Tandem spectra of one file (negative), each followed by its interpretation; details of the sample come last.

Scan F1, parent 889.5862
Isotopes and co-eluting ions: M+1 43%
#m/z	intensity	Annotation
96.968	44
128.125	38
152.995	73
223.001	86	C6H8O7P-
241.013	375	C6H10O8P-
283.266	343	C18H35O2-
297.041	61	C16H9O6-
307.265	388	C20H35O2-
419.261	133	C28H35O3-
581.308	123
793.810	48
889.583	1000	C47H86O13P- (precursor)
Annotation: PI 18:0_20:2, C47H87O13P, [M-H]-; phosphatidylinositol by its class-specific fragments. Chain lengths come from the fragments; sn-positions and double-bond positions are open. Eluted at 11.0 min. Collision energy 25.

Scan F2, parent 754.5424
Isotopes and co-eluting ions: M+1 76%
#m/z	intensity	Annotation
255.234	46	C16H31O2-
269.249	47	C17H33O2-
281.250	402	C18H33O2-
291.233	62	C19H31O2-
293.251	69
305.250	1000	C20H33O2-
319.267	44
448.324	26
466.335	84
Annotation: Tentative composition C42H77NO8P-. Eluted at 11.0 min. Collision energy 25.

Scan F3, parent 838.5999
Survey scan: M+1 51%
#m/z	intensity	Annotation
181.102	60	C14H13-
283.266	97	C18H35O2-
303.234	1000	C20H31O2-
305.250	996	C20H33O2-
331.267	186
397.336	61
490.334	123
492.352	103
730.710	73
778.579	592	C45H81NO7P- (loss of C2H4O2)
Annotation: Likely formula C46H84NO7P ([M+HCOO]-, ion C47H85NO9P-). Likely class: Glycerophospholipids. Confidence 0.96. Eluted at 11.0 min. Collision energy 25.

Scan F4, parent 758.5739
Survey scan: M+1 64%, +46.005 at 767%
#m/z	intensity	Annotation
168.043	66	C4H11NO4P-
224.069	40
241.218	105	C15H29O2-
253.218	28
255.234	853	C16H31O2-
269.250	397	C17H33O2-
281.250	1000	C18H33O2-
295.265	641	C19H35O2-
309.280	70	C20H37O2-
494.328	40	C24H49NO7P-
520.342	24
758.574	351	C42H81NO8P- (precursor)
Annotation: Composition C42H81NO8P-; not identified further. Likely class: Glycerophospholipids. Confidence 1.00. Eluted at 11.0 min. Collision energy 25.

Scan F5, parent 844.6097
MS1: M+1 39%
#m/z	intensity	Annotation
168.044	33
269.250	57	C17H33O2-
281.250	1000	C18H33O2-
295.266	518	C19H35O2-
307.266	72	C20H35O2-
370.352	32
483.084	28
520.345	45
595.178	27
697.695	28
784.586	366	C44H83NO8P- (loss of C2H4O2)
Annotation: Head-group and chain ions give phosphatidylcholine: PC 18:1_19:1, C45H86NO8P, [M+HCOO]-. Chain lengths come from the fragments; sn-positions and double-bond positions are open. Eluted at 11.0 min. Collision energy 25.

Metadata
Organism: Homo sapiens
Mass spectrometer: ABI Sciex 6600 TripleTOF
Material: Cultured cells
Strain: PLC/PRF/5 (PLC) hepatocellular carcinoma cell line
Genotype: wild type
Sample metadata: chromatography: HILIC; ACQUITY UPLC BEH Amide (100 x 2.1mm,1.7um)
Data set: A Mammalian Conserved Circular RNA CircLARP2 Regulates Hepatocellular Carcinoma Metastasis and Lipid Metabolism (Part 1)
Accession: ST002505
